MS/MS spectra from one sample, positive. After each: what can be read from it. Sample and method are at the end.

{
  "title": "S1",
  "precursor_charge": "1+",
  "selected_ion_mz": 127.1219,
  "peakList": [[72.0807,1.00,"C4H10N+"],[55.0547,0.44,"C4H7+"],[85.0760,0.36,"C4H9N2+"],[57.0702,0.33,"C4H9+"],[127.1226,0.18,"precursor"],[69.0703,0.11,"C5H9+"],[99.0922,0.10,"C5H11N2+"],[82.0651,0.09,"C5H8N+"],[60.0444,0.08],[46.0642,0.08,"C2H8N+"],[86.0827,0.07],[88.0762,0.06],[53.0388,0.06,"C4H5+"],[112.0993,0.03]]
}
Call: C7H15N2+; most likely C7H14N2 as [M+H]+. No structure assigned. Estimated probability 0.94. Eluted at 11.6 min.
Ranked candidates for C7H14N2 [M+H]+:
- N'-butyl-N-ethylmethanediimine, CCCCN=C=NCC (0.06)
- CCN=C=NCC(C)C (in silico) (0.06)
- N-butan-2-ylidene-N'-ethylmethanimidamide, CCN=CN=C(C)CC (0.03)
- N'-tert-butyl-N-ethylmethanediimine, CCN=C=NC(C)(C)C (0.03)
- none of these (0.82)

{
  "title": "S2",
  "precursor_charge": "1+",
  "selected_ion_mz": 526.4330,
  "peakList": [[89.0600,1.00],[133.0861,0.97],[177.1125,0.36],[327.2012,0.30,"C14H31O8+"],[45.0337,0.23,"C2H5O+"],[239.1487,0.09,"C10H23O6+"],[107.0708,0.09,"C4H11O3+"],[283.1753,0.08,"C12H27O7+"],[90.0634,0.08],[57.0701,0.06,"C4H9+"],[151.0968,0.04,"C6H15O4+"],[217.1059,0.04,"C10H17O5+"],[71.0858,0.04],[74.0965,0.03],[195.1221,0.03],[131.0702,0.03],[158.1554,0.02]]
}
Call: C27H60NO8+; most likely C27H56O8 as [M+NH4]+. No structure assigned. Class: Organooxygen compounds. Estimated probability 0.97. Eluted at 13.2 min.
Ranked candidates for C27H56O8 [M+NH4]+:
- CCCCCCCCCCCCCOCCOCCOCCOCCOCCOCCOCCO (0.19)
- CCCCCCCCCCCC(C)OCCOCCOCCOCCOCCOCCOCCO (in silico) (0.10)
- none of these (0.71)

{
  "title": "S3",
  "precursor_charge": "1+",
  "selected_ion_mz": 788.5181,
  "peakList": [[647.5043,1.00,"C43H67O4+"],[361.2739,0.95,"C23H37O3+"],[648.5082,0.46],[203.1795,0.27,"C15H23+"],[362.2772,0.22],[786.6246,0.21],[330.2794,0.15,"C22H36NO+"],[269.2270,0.12,"C20H29+"],[649.5103,0.10],[91.0545,0.10,"C7H7+"],[95.0856,0.08,"C7H11+"],[184.0731,0.08,"C5H15NO4P+"],[119.0858,0.07,"C9H11+"],[133.1012,0.07,"C10H13+"],[147.1174,0.06,"C11H15+"],[81.0697,0.06,"C6H9+"],[105.0702,0.06,"C8H9+"],[79.0541,0.05,"C6H7+"],[175.1484,0.05,"C13H19+"],[287.2376,0.05,"C20H31O+"],[117.0697,0.04,"C9H9+"],[93.0696,0.04]]
}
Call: The ion is C45H75NO8P+. Class: Glycerophospholipids. Estimated probability 1.00. Eluted at 11.1 min.

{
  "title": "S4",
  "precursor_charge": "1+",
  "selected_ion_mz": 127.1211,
  "peakList": [[72.0811,1.00,"C4H10N+"],[55.0546,0.53,"C4H7+"],[57.0703,0.29,"C4H9+"],[127.1233,0.22,"precursor"],[69.0701,0.19,"C5H9+"],[60.0443,0.13],[82.0654,0.10,"C5H8N+"],[46.0660,0.08,"C2H8N+"],[86.0966,0.07,"C5H12N+"],[108.0809,0.05],[73.0841,0.04],[99.0929,0.03],[83.0604,0.03],[100.0762,0.03],[83.0869,0.02]]
}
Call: C7H15N2+; most likely C7H14N2 as [M+H]+. No structure assigned. Estimated probability 0.95. Eluted at 14.0 min.
Ranked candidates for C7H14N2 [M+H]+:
- N'-butyl-N-ethylmethanediimine, CCCCN=C=NCC (0.06)
- CCN=C=NCC(C)C (in silico) (0.06)
- N-butan-2-ylidene-N'-ethylmethanimidamide, CCN=CN=C(C)CC (0.03)
- N'-tert-butyl-N-ethylmethanediimine, CCN=C=NC(C)(C)C (0.03)
- none of these (0.82)

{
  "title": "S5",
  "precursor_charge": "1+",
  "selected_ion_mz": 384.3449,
  "peakList": [[338.3422,1.00,"C22H44NO+"],[83.0857,0.90,"C6H11+"],[97.1014,0.78,"C7H13+"],[69.0699,0.62,"C5H9+"],[57.0701,0.61,"C4H9+"],[95.0857,0.49,"C7H11+"],[321.3157,0.48,"C22H41O+"],[81.0699,0.48,"C6H9+"],[303.3050,0.45,"C22H39+"],[55.0544,0.38,"C4H7+"],[71.0856,0.35,"C5H11+"],[111.1169,0.35,"C8H15+"],[100.0760,0.33,"C5H10NO+"],[135.1173,0.33,"C10H15+"],[114.0916,0.32,"C6H12NO+"],[339.3453,0.27],[149.1326,0.26,"C11H17+"],[121.1014,0.25,"C9H13+"],[109.1013,0.25,"C8H13+"],[128.1072,0.24,"C7H14NO+"],[85.1011,0.23,"C6H13+"],[163.1486,0.20,"C12H19+"]]
}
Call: C23H46NO3+; most likely C23H45NO3 as [M+H]+. No structure assigned. Estimated probability 0.97. Eluted at 10.2 min.

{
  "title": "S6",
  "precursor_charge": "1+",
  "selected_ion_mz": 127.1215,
  "peakList": [[72.0809,1.00,"C4H10N+"],[55.0545,0.54,"C4H7+"],[57.0702,0.27,"C4H9+"],[69.0701,0.24,"C5H9+"],[127.1231,0.23,"precursor"],[60.0447,0.17],[46.0656,0.07,"C2H8N+"],[82.0652,0.07,"C5H8N+"],[86.0965,0.07,"C5H12N+"],[99.0915,0.04,"C5H11N2+"],[108.0811,0.03],[83.0859,0.02]]
}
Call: C7H15N2+; most likely C7H14N2 as [M+H]+. No structure assigned. Estimated probability 0.94. Eluted at 14.2 min.
Ranked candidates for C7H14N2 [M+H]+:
- N'-butyl-N-ethylmethanediimine, CCCCN=C=NCC (0.06)
- CCN=C=NCC(C)C (in silico) (0.06)
- N-butan-2-ylidene-N'-ethylmethanimidamide, CCN=CN=C(C)CC (0.03)
- N'-tert-butyl-N-ethylmethanediimine, CCN=C=NC(C)(C)C (0.03)
- none of these (0.82)

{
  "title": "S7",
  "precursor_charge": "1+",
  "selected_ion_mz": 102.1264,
  "peakList": [[102.1280,1.00,"precursor"],[58.0656,0.45,"C3H8N+"],[59.0607,0.35],[74.0967,0.29,"C4H12N+"],[100.1126,0.20],[46.0655,0.18,"C2H8N+"],[55.0548,0.14,"C4H7+"],[72.0810,0.11,"C4H10N+"],[60.0443,0.07],[83.0859,0.05],[61.0491,0.02],[100.0743,0.01]]
}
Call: C6H16N+; most likely C6H15N as [M+H]+. No structure assigned. Estimated probability 0.99. Eluted at 15.4 min.
Ranked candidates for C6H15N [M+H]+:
- Triethylamine, CCN(CC)CC (0.36)
- hexylamine, CCCCCCN (0.10)
- none of these (0.54)

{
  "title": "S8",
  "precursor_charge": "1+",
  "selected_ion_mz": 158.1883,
  "peakList": [[158.1905,1.00,"precursor"],[58.0653,0.71,"C3H8N+"],[102.1279,0.49,"C6H16N+"],[99.0443,0.34],[57.0701,0.32,"C4H9+"],[85.0648,0.12],[123.1168,0.10],[46.0655,0.10,"C2H8N+"],[55.0181,0.09],[81.0700,0.05],[100.1125,0.04,"C6H14N+"],[103.1312,0.02],[59.0689,0.02],[140.1443,0.01],[67.0548,0.01]]
}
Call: The ion is C10H24N+. Class: Organonitrogen compounds. Estimated probability 1.00. Eluted at 13.5 min.
Ranked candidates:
- dibutyl(dimethyl)azanium, CCCC[N+](C)(C)CCCC as [M]+ (0.30)
- N-butyl-N-ethylbutan-1-amine, CCCCN(CC)CCCC as [M+H]+ (0.05)
- none of these (0.65)

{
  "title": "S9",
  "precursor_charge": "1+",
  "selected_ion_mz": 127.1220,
  "peakList": [[72.0809,1.00,"C4H10N+"],[55.0546,0.52,"C4H7+"],[57.0701,0.35,"C4H9+"],[127.1235,0.30,"precursor"],[69.0700,0.24,"C5H9+"],[60.0446,0.23],[46.0652,0.08,"C2H8N+"],[82.0657,0.07,"C5H8N+"],[86.0965,0.05,"C5H12N+"],[99.0918,0.05,"C5H11N2+"],[73.0844,0.04],[85.0760,0.04],[108.0812,0.03],[71.0605,0.02]]
}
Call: C7H15N2+; most likely C7H14N2 as [M+H]+. No structure assigned. Estimated probability 0.95. Eluted at 15.6 min.
Ranked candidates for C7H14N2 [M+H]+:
- N'-butyl-N-ethylmethanediimine, CCCCN=C=NCC (0.06)
- CCN=C=NCC(C)C (in silico) (0.06)
- N-butan-2-ylidene-N'-ethylmethanimidamide, CCN=CN=C(C)CC (0.03)
- N'-tert-butyl-N-ethylmethanediimine, CCN=C=NC(C)(C)C (0.03)
- none of these (0.82)

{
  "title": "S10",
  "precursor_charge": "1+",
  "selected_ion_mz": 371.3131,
  "peakList": [[129.0547,1.00,"C6H9O3+"],[101.0600,0.81,"C5H9O2+"],[147.0651,0.67,"C6H11O4+"],[57.0701,0.44,"C4H9+"],[111.0442,0.43,"C6H7O2+"],[71.0855,0.40,"C5H11+"],[83.0493,0.10,"C5H7O+"],[55.0544,0.09,"C4H7+"],[130.0582,0.07],[148.0686,0.07],[102.0640,0.04],[72.0890,0.04],[369.2983,0.03],[112.0480,0.03]]
}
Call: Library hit: Di(2-ethylhexyl) adipate; C22H42O4; [M+H]+; CCCCC(CC)COC(=O)CCCCC(=O)OCC(CC)CCCC. No standard was run, so an isomer is possible. Eluted at 10.7 min.

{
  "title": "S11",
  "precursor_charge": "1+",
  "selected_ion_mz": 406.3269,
  "peakList": [[360.3236,1.00,"C22H43NNaO+"],[361.3271,0.22],[406.3297,0.20,"precursor"],[89.0599,0.05],[279.1076,0.04],[362.3307,0.03],[149.0234,0.03],[333.2478,0.03],[45.0338,0.02],[250.1782,0.02]]
}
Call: The ion is C23H45NNaO3+. Another ion of the same compound would help confirm this. Estimated probability 0.97. Eluted at 10.3 min.

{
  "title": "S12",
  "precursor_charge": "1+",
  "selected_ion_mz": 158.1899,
  "peakList": [[158.1906,1.00,"precursor"],[58.0653,0.52,"C3H8N+"],[102.1280,0.43,"C6H16N+"],[57.0702,0.30,"C4H9+"],[99.0445,0.29],[85.0648,0.09],[123.1169,0.08],[55.0182,0.07],[46.0655,0.07,"C2H8N+"],[81.0700,0.05],[100.1122,0.03,"C6H14N+"],[103.1311,0.03],[59.0688,0.02],[67.0536,0.02],[140.1440,0.02]]
}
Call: The ion is C10H24N+. Estimated probability 1.00. Eluted at 12.7 min.
Ranked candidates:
- dibutyl(dimethyl)azanium, CCCC[N+](C)(C)CCCC as [M]+ (0.30)
- N-butyl-N-ethylbutan-1-amine, CCCCN(CC)CCCC as [M+H]+ (0.05)
- none of these (0.65)

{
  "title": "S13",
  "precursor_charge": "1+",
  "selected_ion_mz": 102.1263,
  "peakList": [[102.1281,1.00,"precursor"],[58.0654,0.53,"C3H8N+"],[74.0963,0.30,"C4H12N+"],[59.0605,0.28],[100.1122,0.18],[46.0653,0.15,"C2H8N+"],[55.0542,0.12,"C4H7+"],[72.0807,0.10,"C4H10N+"],[83.0853,0.04],[61.0410,0.02]]
}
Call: C6H16N+; most likely C6H15N as [M+H]+. No structure assigned. Class: Organonitrogen compounds. Estimated probability 0.98. Eluted at 14.8 min.
Ranked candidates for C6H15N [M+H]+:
- Triethylamine, CCN(CC)CC (0.35)
- hexylamine, CCCCCCN (0.10)
- none of these (0.55)

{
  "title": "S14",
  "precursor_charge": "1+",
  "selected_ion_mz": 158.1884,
  "peakList": [[158.1904,1.00,"precursor"],[58.0654,0.62,"C3H8N+"],[102.1279,0.41,"C6H16N+"],[99.0443,0.36],[55.0181,0.10],[85.0649,0.09],[123.1170,0.08],[46.0655,0.07,"C2H8N+"],[102.0914,0.07],[100.1127,0.05,"C6H14N+"],[81.0700,0.04],[60.0442,0.02],[156.1746,0.02],[95.0848,0.01]]
}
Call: The ion is C10H24N+. Class: Organonitrogen compounds. Estimated probability 1.00. Eluted at 12.4 min.
Ranked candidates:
- dibutyl(dimethyl)azanium, CCCC[N+](C)(C)CCCC as [M]+ (0.30)
- N-butyl-N-ethylbutan-1-amine, CCCCN(CC)CCCC as [M+H]+ (0.05)
- none of these (0.65)

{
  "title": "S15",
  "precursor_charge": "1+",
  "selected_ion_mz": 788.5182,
  "peakList": [[647.5036,1.00,"C43H67O4+"],[361.2740,0.90,"C23H37O3+"],[648.5069,0.45],[203.1794,0.29,"C15H23+"],[362.2766,0.25],[330.2802,0.19,"C22H36NO+"],[184.0734,0.14,"C5H15NO4P+"],[269.2267,0.14,"C20H29+"],[786.6224,0.13],[91.0545,0.11,"C7H7+"],[649.5088,0.10],[119.0858,0.09,"C9H11+"],[95.0855,0.08,"C7H11+"],[313.2742,0.07,"C19H37O3+"],[81.0696,0.07,"C6H9+"],[105.0702,0.07,"C8H9+"],[107.0857,0.06,"C8H11+"],[131.0853,0.06,"C10H11+"],[93.0700,0.06,"C7H9+"],[133.1015,0.06,"C10H13+"],[287.2379,0.06,"C20H31O+"],[393.2976,0.05,"C24H41O4+"]]
}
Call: The ion is C45H75NO8P+. Estimated probability 1.00. Eluted at 11.2 min.

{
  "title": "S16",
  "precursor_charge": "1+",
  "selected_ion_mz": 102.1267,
  "peakList": [[102.1280,1.00,"precursor"],[58.0655,0.47,"C3H8N+"],[59.0605,0.28],[46.0658,0.26,"C2H8N+"],[74.0969,0.25,"C4H12N+"],[100.1120,0.14],[60.0449,0.14],[72.0805,0.08,"C4H10N+"],[60.0645,0.03],[83.0855,0.02]]
}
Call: C6H16N+; most likely C6H15N as [M+H]+. No structure assigned. Estimated probability 0.99. Eluted at 14.0 min.
Ranked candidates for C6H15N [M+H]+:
- Triethylamine, CCN(CC)CC (0.43)
- hexylamine, CCCCCCN (0.10)
- none of these (0.47)

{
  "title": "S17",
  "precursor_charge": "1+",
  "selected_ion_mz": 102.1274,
  "peakList": [[102.1278,1.00,"precursor"],[58.0656,0.56,"C3H8N+"],[57.0702,0.53,"C4H9+"],[74.0965,0.37,"C4H12N+"],[46.0657,0.28,"C2H8N+"],[55.0547,0.21,"C4H7+"],[100.1123,0.19],[72.0807,0.11,"C4H10N+"],[83.0851,0.03]]
}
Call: The ion is C6H16N+. Estimated probability 0.92. Eluted at 15.1 min.

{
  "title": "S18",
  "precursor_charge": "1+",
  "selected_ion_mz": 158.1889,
  "peakList": [[158.1902,1.00,"precursor"],[58.0652,0.59,"C3H8N+"],[102.1279,0.46,"C6H16N+"],[99.0440,0.36],[85.0648,0.13],[123.1174,0.09],[55.0180,0.09],[46.0656,0.07,"C2H8N+"],[81.0697,0.05],[102.0918,0.04],[100.1124,0.03,"C6H14N+"],[103.1309,0.03],[67.0539,0.02]]
}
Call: The ion is C10H24N+. Estimated probability 1.00. Eluted at 12.5 min.
Ranked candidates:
- dibutyl(dimethyl)azanium, CCCC[N+](C)(C)CCCC as [M]+ (0.30)
- N-butyl-N-ethylbutan-1-amine, CCCCN(CC)CCCC as [M+H]+ (0.05)
- none of these (0.65)

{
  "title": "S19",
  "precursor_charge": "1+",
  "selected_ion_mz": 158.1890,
  "peakList": [[158.1906,1.00,"precursor"],[58.0654,0.62,"C3H8N+"],[102.1280,0.41,"C6H16N+"],[99.0444,0.30],[85.0647,0.10],[55.0183,0.09],[123.1169,0.09],[46.0654,0.08,"C2H8N+"],[81.0701,0.05],[100.1126,0.05,"C6H14N+"],[100.0483,0.02],[103.1312,0.02],[67.0543,0.02]]
}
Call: The ion is C10H24N+. Estimated probability 1.00. Eluted at 12.9 min.
Ranked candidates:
- dibutyl(dimethyl)azanium, CCCC[N+](C)(C)CCCC as [M]+ (0.30)
- N-butyl-N-ethylbutan-1-amine, CCCCN(CC)CCCC as [M+H]+ (0.05)
- none of these (0.65)

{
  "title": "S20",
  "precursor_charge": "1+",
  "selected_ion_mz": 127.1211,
  "peakList": [[72.0810,1.00,"C4H10N+"],[55.0546,0.46,"C4H7+"],[57.0700,0.28,"C4H9+"],[69.0698,0.25,"C5H9+"],[60.0446,0.19],[46.0658,0.08,"C2H8N+"],[86.0967,0.08,"C5H12N+"],[99.0920,0.05,"C5H11N2+"],[82.0649,0.05,"C5H8N+"],[108.0809,0.04],[73.0851,0.02]]
}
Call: C7H15N2+; most likely C7H14N2 as [M+H]+. No structure assigned. Estimated probability 0.94. Eluted at 14.5 min.
Ranked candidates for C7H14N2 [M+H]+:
- N'-butyl-N-ethylmethanediimine, CCCCN=C=NCC (0.06)
- CCN=C=NCC(C)C (in silico) (0.06)
- N-butan-2-ylidene-N'-ethylmethanimidamide, CCN=CN=C(C)CC (0.03)
- N'-tert-butyl-N-ethylmethanediimine, CCN=C=NC(C)(C)C (0.03)
- none of these (0.82)

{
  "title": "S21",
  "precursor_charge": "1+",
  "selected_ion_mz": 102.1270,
  "peakList": [[102.1280,1.00,"precursor"],[58.0654,0.98,"C3H8N+"],[59.0606,0.95],[60.0446,0.71],[74.0965,0.46,"C4H12N+"],[55.0545,0.36,"C4H7+"],[46.0655,0.22,"C2H8N+"],[60.0809,0.21,"C3H10N+"],[45.0339,0.14],[100.1125,0.13],[72.0808,0.13,"C4H10N+"],[83.0852,0.10],[100.0763,0.03],[61.0478,0.03],[84.0816,0.02]]
}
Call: C6H16N+; most likely C6H15N as [M+H]+. No structure assigned. Class: Organonitrogen compounds. Estimated probability 0.99. Eluted at 15.7 min.
Ranked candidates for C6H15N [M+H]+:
- Triethylamine, CCN(CC)CC (0.36)
- hexylamine, CCCCCCN (0.10)
- none of these (0.54)

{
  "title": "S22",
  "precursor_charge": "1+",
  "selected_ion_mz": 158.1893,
  "peakList": [[158.1906,1.00,"precursor"],[58.0653,0.68,"C3H8N+"],[102.1281,0.45,"C6H16N+"],[99.0443,0.31],[85.0649,0.12],[55.0180,0.10],[46.0655,0.10,"C2H8N+"],[123.1164,0.09],[81.0700,0.04],[100.1121,0.03,"C6H14N+"],[103.1314,0.03],[59.0684,0.02],[67.0540,0.02],[83.0495,0.01],[156.1765,0.01]]
}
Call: The ion is C10H24N+. Estimated probability 1.00. Eluted at 13.5 min.
Ranked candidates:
- dibutyl(dimethyl)azanium, CCCC[N+](C)(C)CCCC as [M]+ (0.30)
- N-butyl-N-ethylbutan-1-amine, CCCCN(CC)CCCC as [M+H]+ (0.05)
- none of these (0.65)

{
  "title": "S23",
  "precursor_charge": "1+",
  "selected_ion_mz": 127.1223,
  "peakList": [[72.0810,1.00,"C4H10N+"],[55.0546,0.37,"C4H7+"],[127.1224,0.20,"precursor"],[57.0700,0.19,"C4H9+"],[58.0654,0.12,"C3H8N+"],[69.0700,0.12,"C5H9+"],[46.0655,0.08,"C2H8N+"],[82.0653,0.06,"C5H8N+"],[99.0919,0.05,"C5H11N2+"],[86.0958,0.03]]
}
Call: C7H15N2+; most likely C7H14N2 as [M+H]+. No structure assigned. Estimated probability 0.95. Eluted at 12.8 min.
Ranked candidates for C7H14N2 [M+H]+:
- N'-butyl-N-ethylmethanediimine, CCCCN=C=NCC (0.06)
- CCN=C=NCC(C)C (in silico) (0.06)
- N-butan-2-ylidene-N'-ethylmethanimidamide, CCN=CN=C(C)CC (0.03)
- N'-tert-butyl-N-ethylmethanediimine, CCN=C=NC(C)(C)C (0.03)
- none of these (0.82)

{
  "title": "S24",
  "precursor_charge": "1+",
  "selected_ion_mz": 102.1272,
  "peakList": [[102.1280,1.00,"precursor"],[58.0655,0.56,"C3H8N+"],[74.0957,0.24,"C4H12N+"],[100.1120,0.22],[55.0542,0.19,"C4H7+"],[72.0813,0.15,"C4H10N+"],[45.0351,0.02]]
}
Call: C6H16N+; most likely C6H15N as [M+H]+. No structure assigned. Estimated probability 0.90. Eluted at 13.3 min.
Ranked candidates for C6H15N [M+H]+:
- Triethylamine, CCN(CC)CC (0.29)
- hexylamine, CCCCCCN (0.07)
- none of these (0.64)

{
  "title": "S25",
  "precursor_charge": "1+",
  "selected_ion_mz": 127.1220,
  "peakList": [[72.0808,1.00,"C4H10N+"],[55.0542,0.44,"C4H7+"],[57.0701,0.32,"C4H9+"],[127.1228,0.22,"precursor"],[69.0702,0.18,"C5H9+"],[58.0653,0.13,"C3H8N+"],[46.0656,0.12,"C2H8N+"],[82.0649,0.10,"C5H8N+"],[99.0921,0.05,"C5H11N2+"],[86.0968,0.05,"C5H12N+"],[108.0794,0.04],[71.0603,0.04],[54.0342,0.04],[100.0767,0.03]]
}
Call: C7H15N2+; most likely C7H14N2 as [M+H]+. No structure assigned. Estimated probability 0.95. Eluted at 14.0 min.
Ranked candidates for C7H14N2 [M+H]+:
- N'-butyl-N-ethylmethanediimine, CCCCN=C=NCC (0.06)
- CCN=C=NCC(C)C (in silico) (0.06)
- N-butan-2-ylidene-N'-ethylmethanimidamide, CCN=CN=C(C)CC (0.03)
- N'-tert-butyl-N-ethylmethanediimine, CCN=C=NC(C)(C)C (0.03)
- none of these (0.82)

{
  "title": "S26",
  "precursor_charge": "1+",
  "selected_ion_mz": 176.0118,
  "peakList": [[97.0078,1.00],[106.9921,0.75],[78.9971,0.39],[125.0029,0.39],[116.9764,0.36,"C2HN2O2S+"],[63.0022,0.08],[130.0080,0.05,"C3H4N3OS+"],[148.0190,0.04],[72.9865,0.04],[88.9815,0.03],[60.9866,0.03],[134.9869,0.03],[158.0026,0.02],[152.9979,0.02],[176.0140,0.02,"precursor"]]
}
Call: Formula C4H5N3O3S ([M+H]+), rings plus double bonds: 4. No structure assigned. Eluted at 16.0 min.

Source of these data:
Organism or sample type: Taonia atomaria
Instrument: LCMS-qTOF
Preparation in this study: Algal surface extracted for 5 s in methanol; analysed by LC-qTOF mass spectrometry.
Run details: extract: methanol, 5 s surface dip; material: algal surface extract
Dataset: Taonia atomaria EMPREINTES project
